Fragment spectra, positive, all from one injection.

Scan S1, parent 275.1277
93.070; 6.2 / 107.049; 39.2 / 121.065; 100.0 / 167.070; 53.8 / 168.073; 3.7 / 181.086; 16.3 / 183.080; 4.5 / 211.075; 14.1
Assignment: C16H19O4+; most likely C16H18O4 as [M+H]+. No structure assigned. Class: Stilbenes. Confidence 1.00.
Ranked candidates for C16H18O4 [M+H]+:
  4,4'-Dihydroxy-3,5-dimethoxydihydrostilbene, COc1cc(CCc2ccc(O)cc2)cc(OC)c1O: 0.05
  COc1cc(CCc2ccccc2O)cc(O)c1OC: 0.05
  COc1cc(CCc2cccc(O)c2)cc(O)c1OC: 0.03
  4-[2-(3-hydroxyphenyl)ethyl]-2,6-dimethoxyphenol, COc1cc(CCc2cccc(O)c2)cc(OC)c1O: 0.03
  not listed: 0.84
Annotated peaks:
  93.070 C7H9+
  107.049 C7H7O+
  121.065 C8H9O+
  167.070 C9H11O3+
  181.086 C10H13O3+
  183.080 C13H11O+
  211.075 C14H11O2+

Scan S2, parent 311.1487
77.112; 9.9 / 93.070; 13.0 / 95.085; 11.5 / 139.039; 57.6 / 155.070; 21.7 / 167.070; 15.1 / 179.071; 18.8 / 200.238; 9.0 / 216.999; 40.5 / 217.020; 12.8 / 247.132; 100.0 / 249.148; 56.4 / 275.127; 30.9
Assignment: C16H23O6+; most likely C16H22O6 as [M+H]+. No structure assigned. Class: Fatty Acyls. Confidence 0.95.
Ranked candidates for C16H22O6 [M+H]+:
  COc1cc(C=CCCCCC(O)CC(=O)O)oc(=O)c1C: 0.48
  not listed: 0.52
Annotated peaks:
  93.070 C7H9+
  95.085 C7H11+
  139.039 C7H7O3+
  155.070 C8H11O3+
  167.070 C9H11O3+
  179.071 C10H11O3+
  247.132 C15H19O3+
  249.148 C15H21O3+
  275.127 C16H19O4+

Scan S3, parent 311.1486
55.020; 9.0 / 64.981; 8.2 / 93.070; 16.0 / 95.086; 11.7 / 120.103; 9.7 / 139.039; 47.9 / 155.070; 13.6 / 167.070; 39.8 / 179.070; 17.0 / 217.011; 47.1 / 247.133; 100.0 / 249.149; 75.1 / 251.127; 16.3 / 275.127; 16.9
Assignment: C16H23O6+; most likely C16H22O6 as [M+H]+. No structure assigned. Class: Fatty Acyls. Confidence 0.97.
Ranked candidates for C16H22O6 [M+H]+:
  COc1cc(C=CCCCCC(O)CC(=O)O)oc(=O)c1C: 0.48
  not listed: 0.52
Annotated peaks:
  93.070 C7H9+
  95.086 C7H11+
  139.039 C7H7O3+
  155.070 C8H11O3+
  167.070 C9H11O3+
  179.070 C10H11O3+
  247.133 C15H19O3+
  249.149 C15H21O3+
  251.127 C14H19O4+
  275.127 C16H19O4+

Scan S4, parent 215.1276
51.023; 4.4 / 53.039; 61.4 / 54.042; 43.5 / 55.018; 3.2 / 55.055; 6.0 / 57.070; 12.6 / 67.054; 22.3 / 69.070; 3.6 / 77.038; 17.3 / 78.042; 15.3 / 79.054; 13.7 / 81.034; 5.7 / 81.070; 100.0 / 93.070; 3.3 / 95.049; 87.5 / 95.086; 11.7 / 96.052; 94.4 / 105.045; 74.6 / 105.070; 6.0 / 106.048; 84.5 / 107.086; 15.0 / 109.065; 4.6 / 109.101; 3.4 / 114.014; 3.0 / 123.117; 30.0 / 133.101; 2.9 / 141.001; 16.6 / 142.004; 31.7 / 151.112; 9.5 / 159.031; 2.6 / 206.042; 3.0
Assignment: C11H19O4+; most likely C11H18O4 as [M+H]+. No structure assigned. Confidence 0.94.
Annotated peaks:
  51.023 C4H3+
  53.039 C4H5+
  55.055 C4H7+
  57.070 C4H9+
  67.054 C5H7+
  77.038 C6H5+
  79.054 C6H7+
  81.034 C5H5O+
  81.070 C6H9+
  95.049 C6H7O+
  95.086 C7H11+
  105.070 C8H9+
  107.086 C8H11+
  109.065 C7H9O+
  123.117 C9H15+
  151.112 C10H15O+

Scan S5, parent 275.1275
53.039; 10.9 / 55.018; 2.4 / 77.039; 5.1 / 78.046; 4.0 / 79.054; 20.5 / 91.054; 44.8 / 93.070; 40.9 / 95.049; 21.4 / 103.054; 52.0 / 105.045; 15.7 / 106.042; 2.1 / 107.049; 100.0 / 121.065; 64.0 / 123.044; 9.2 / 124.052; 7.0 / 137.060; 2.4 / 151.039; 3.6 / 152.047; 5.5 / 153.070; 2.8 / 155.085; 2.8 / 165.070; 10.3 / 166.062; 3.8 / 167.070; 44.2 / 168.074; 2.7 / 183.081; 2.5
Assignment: C16H19O4+; most likely C16H18O4 as [M+H]+. No structure assigned. Class: Stilbenes. Confidence 1.00.
Annotated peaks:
  53.039 C4H5+
  77.039 C6H5+
  79.054 C6H7+
  91.054 C7H7+
  93.070 C7H9+
  95.049 C6H7O+
  103.054 C8H7+
  107.049 C7H7O+
  121.065 C8H9O+
  123.044 C7H7O2+
  165.070 C13H9+
  167.070 C9H11O3+

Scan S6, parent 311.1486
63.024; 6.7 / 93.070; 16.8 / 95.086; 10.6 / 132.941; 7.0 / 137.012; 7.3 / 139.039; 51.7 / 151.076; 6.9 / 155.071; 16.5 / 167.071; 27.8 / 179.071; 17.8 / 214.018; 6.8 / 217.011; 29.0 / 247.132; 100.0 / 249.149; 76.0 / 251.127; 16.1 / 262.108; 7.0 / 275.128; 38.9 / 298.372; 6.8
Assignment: C16H23O6+; most likely C16H22O6 as [M+H]+. No structure assigned. Class: Fatty Acyls. Confidence 0.97.
Ranked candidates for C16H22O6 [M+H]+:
  COc1cc(C=CCCCCC(O)CC(=O)O)oc(=O)c1C: 0.48
  not listed: 0.52
Annotated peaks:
  93.070 C7H9+
  95.086 C7H11+
  139.039 C7H7O3+
  151.076 C9H11O2+
  155.071 C8H11O3+
  167.071 C9H11O3+
  179.071 C10H11O3+
  247.132 C15H19O3+
  249.149 C15H21O3+
  251.127 C14H19O4+
  275.128 C16H19O4+

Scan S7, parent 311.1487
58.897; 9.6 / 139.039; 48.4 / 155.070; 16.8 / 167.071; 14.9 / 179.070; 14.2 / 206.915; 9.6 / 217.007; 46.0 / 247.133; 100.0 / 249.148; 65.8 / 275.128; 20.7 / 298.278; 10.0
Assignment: C16H23O6+; most likely C16H22O6 as [M+H]+. No structure assigned. Confidence 0.95.
Ranked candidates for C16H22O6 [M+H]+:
  COc1cc(C=CCCCCC(O)CC(=O)O)oc(=O)c1C: 0.48
  not listed: 0.52
Annotated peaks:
  139.039 C7H7O3+
  155.070 C8H11O3+
  167.071 C9H11O3+
  179.070 C10H11O3+
  247.133 C15H19O3+
  249.148 C15H21O3+
  275.128 C16H19O4+

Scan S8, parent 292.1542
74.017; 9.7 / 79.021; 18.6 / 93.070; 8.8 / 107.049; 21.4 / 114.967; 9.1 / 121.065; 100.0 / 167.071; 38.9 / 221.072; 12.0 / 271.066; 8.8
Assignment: C16H22NO4+; most likely C16H18O4 as [M+NH4]+. No structure assigned. Class: Stilbenes. Confidence 0.96.
Annotated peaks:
  93.070 C7H9+
  107.049 C7H7O+
  121.065 C8H9O+
  167.071 C9H11O3+

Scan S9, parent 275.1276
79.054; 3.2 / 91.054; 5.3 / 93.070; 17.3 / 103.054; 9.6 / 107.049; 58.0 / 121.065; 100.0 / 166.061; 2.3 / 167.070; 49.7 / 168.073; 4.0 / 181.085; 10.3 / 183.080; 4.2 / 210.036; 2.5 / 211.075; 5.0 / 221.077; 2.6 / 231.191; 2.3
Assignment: C16H19O4+; most likely C16H18O4 as [M+H]+. No structure assigned. Class: Stilbenes. Confidence 1.00.
Ranked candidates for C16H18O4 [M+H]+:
  4,4'-Dihydroxy-3,5-dimethoxydihydrostilbene, COc1cc(CCc2ccc(O)cc2)cc(OC)c1O: 0.05
  COc1cc(CCc2ccccc2O)cc(O)c1OC: 0.05
  COc1cc(CCc2cccc(O)c2)cc(O)c1OC: 0.03
  4-[2-(3-hydroxyphenyl)ethyl]-2,6-dimethoxyphenol, COc1cc(CCc2cccc(O)c2)cc(OC)c1O: 0.03
  not listed: 0.84
Annotated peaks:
  91.054 C7H7+
  93.070 C7H9+
  103.054 C8H7+
  107.049 C7H7O+
  121.065 C8H9O+
  167.070 C9H11O3+
  181.085 C10H13O3+
  183.080 C13H11O+
  211.075 C14H11O2+

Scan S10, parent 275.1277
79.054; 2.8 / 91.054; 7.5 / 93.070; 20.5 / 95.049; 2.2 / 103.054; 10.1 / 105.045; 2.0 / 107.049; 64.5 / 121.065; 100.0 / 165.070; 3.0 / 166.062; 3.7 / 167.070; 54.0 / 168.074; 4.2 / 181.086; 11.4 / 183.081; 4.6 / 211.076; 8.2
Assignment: C16H19O4+; most likely C16H18O4 as [M+H]+. No structure assigned. Class: Stilbenes. Confidence 1.00.
Ranked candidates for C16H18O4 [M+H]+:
  4,4'-Dihydroxy-3,5-dimethoxydihydrostilbene, COc1cc(CCc2ccc(O)cc2)cc(OC)c1O: 0.05
  COc1cc(CCc2ccccc2O)cc(O)c1OC: 0.05
  COc1cc(CCc2cccc(O)c2)cc(O)c1OC: 0.03
  4-[2-(3-hydroxyphenyl)ethyl]-2,6-dimethoxyphenol, COc1cc(CCc2cccc(O)c2)cc(OC)c1O: 0.03
  not listed: 0.84
Annotated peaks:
  91.054 C7H7+
  93.070 C7H9+
  103.054 C8H7+
  107.049 C7H7O+
  121.065 C8H9O+
  167.070 C9H11O3+
  181.086 C10H13O3+
  183.081 C13H11O+
  211.076 C14H11O2+

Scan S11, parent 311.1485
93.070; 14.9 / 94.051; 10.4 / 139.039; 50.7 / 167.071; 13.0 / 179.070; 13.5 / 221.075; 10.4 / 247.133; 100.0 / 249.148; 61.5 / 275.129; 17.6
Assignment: C16H23O6+; most likely C16H22O6 as [M+H]+. No structure assigned. Class: Fatty Acyls. Confidence 0.95.
Ranked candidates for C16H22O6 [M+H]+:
  COc1cc(C=CCCCCC(O)CC(=O)O)oc(=O)c1C: 0.48
  not listed: 0.52
Annotated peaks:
  93.070 C7H9+
  139.039 C7H7O3+
  167.071 C9H11O3+
  179.070 C10H11O3+
  247.133 C15H19O3+
  249.148 C15H21O3+

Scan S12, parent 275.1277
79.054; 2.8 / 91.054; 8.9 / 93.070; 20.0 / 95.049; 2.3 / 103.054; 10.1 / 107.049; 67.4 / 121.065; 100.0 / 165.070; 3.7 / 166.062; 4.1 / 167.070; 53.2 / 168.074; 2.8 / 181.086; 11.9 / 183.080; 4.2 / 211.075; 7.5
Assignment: C16H19O4+; most likely C16H18O4 as [M+H]+. No structure assigned. Class: Stilbenes. Confidence 1.00.
Ranked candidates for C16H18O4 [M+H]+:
  4,4'-Dihydroxy-3,5-dimethoxydihydrostilbene, COc1cc(CCc2ccc(O)cc2)cc(OC)c1O: 0.05
  COc1cc(CCc2ccccc2O)cc(O)c1OC: 0.05
  COc1cc(CCc2cccc(O)c2)cc(O)c1OC: 0.03
  4-[2-(3-hydroxyphenyl)ethyl]-2,6-dimethoxyphenol, COc1cc(CCc2cccc(O)c2)cc(OC)c1O: 0.03
  not listed: 0.84
Annotated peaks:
  91.054 C7H7+
  93.070 C7H9+
  103.054 C8H7+
  107.049 C7H7O+
  121.065 C8H9O+
  167.070 C9H11O3+
  181.086 C10H13O3+
  183.080 C13H11O+
  211.075 C14H11O2+

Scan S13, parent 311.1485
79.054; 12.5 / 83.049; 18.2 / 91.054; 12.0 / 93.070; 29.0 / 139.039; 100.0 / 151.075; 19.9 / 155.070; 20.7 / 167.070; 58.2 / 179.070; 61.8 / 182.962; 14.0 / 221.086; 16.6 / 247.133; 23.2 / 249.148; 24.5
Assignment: Ion formula C16H23O6+; adduct and structure open. Class: Fatty Acyls. Confidence 1.00.
Annotated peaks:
  79.054 C6H7+
  83.049 C5H7O+
  91.054 C7H7+
  93.070 C7H9+
  139.039 C7H7O3+
  151.075 C9H11O2+
  155.070 C8H11O3+
  167.070 C9H11O3+
  179.070 C10H11O3+
  247.133 C15H19O3+
  249.148 C15H21O3+

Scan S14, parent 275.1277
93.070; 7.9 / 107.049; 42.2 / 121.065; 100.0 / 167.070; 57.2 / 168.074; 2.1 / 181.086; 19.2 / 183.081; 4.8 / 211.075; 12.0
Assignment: C16H19O4+; most likely C16H18O4 as [M+H]+. No structure assigned. Class: Stilbenes. Confidence 1.00.
Ranked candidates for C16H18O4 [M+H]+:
  4,4'-Dihydroxy-3,5-dimethoxydihydrostilbene, COc1cc(CCc2ccc(O)cc2)cc(OC)c1O: 0.05
  COc1cc(CCc2ccccc2O)cc(O)c1OC: 0.05
  COc1cc(CCc2cccc(O)c2)cc(O)c1OC: 0.03
  4-[2-(3-hydroxyphenyl)ethyl]-2,6-dimethoxyphenol, COc1cc(CCc2cccc(O)c2)cc(OC)c1O: 0.03
  not listed: 0.84
Annotated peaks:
  93.070 C7H9+
  107.049 C7H7O+
  121.065 C8H9O+
  167.070 C9H11O3+
  181.086 C10H13O3+
  183.081 C13H11O+
  211.075 C14H11O2+

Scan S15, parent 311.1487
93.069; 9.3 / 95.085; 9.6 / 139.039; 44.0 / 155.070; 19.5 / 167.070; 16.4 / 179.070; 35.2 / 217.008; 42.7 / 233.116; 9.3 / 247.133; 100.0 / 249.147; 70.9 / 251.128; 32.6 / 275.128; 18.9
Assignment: C16H23O6+; most likely C16H22O6 as [M+H]+. No structure assigned. Class: Fatty Acyls. Confidence 0.98.
Ranked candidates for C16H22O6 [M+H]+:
  COc1cc(C=CCCCCC(O)CC(=O)O)oc(=O)c1C: 0.48
  not listed: 0.52
Annotated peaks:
  93.069 C7H9+
  95.085 C7H11+
  139.039 C7H7O3+
  155.070 C8H11O3+
  167.070 C9H11O3+
  179.070 C10H11O3+
  233.116 C14H17O3+
  247.133 C15H19O3+
  251.128 C14H19O4+
  275.128 C16H19O4+

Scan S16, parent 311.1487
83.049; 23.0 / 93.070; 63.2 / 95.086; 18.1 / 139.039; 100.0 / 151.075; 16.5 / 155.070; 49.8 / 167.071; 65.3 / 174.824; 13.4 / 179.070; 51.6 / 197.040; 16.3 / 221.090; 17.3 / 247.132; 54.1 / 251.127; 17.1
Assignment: Ion formula C16H23O6+; adduct and structure open. Class: Fatty Acyls. Confidence 1.00.
Annotated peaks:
  83.049 C5H7O+
  93.070 C7H9+
  95.086 C7H11+
  139.039 C7H7O3+
  151.075 C9H11O2+
  155.070 C8H11O3+
  167.071 C9H11O3+
  179.070 C10H11O3+
  247.132 C15H19O3+
  251.127 C14H19O4+

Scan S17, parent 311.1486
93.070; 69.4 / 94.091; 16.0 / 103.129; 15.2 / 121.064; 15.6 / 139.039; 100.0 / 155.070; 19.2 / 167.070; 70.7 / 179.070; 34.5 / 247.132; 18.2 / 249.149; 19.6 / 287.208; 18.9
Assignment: Ion formula C16H23O6+; adduct and structure open. Class: Fatty Acyls. Confidence 1.00.
Annotated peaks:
  93.070 C7H9+
  121.064 C8H9O+
  139.039 C7H7O3+
  155.070 C8H11O3+
  167.070 C9H11O3+
  179.070 C10H11O3+
  249.149 C15H21O3+

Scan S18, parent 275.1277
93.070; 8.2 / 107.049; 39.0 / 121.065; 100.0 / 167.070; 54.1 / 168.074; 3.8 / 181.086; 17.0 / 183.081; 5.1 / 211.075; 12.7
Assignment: C16H19O4+; most likely C16H18O4 as [M+H]+. No structure assigned. Class: Stilbenes. Confidence 1.00.
Ranked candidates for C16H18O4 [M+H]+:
  4,4'-Dihydroxy-3,5-dimethoxydihydrostilbene, COc1cc(CCc2ccc(O)cc2)cc(OC)c1O: 0.05
  COc1cc(CCc2ccccc2O)cc(O)c1OC: 0.05
  COc1cc(CCc2cccc(O)c2)cc(O)c1OC: 0.03
  4-[2-(3-hydroxyphenyl)ethyl]-2,6-dimethoxyphenol, COc1cc(CCc2cccc(O)c2)cc(OC)c1O: 0.03
  not listed: 0.84
Annotated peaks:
  93.070 C7H9+
  107.049 C7H7O+
  121.065 C8H9O+
  167.070 C9H11O3+
  181.086 C10H13O3+
  183.081 C13H11O+
  211.075 C14H11O2+
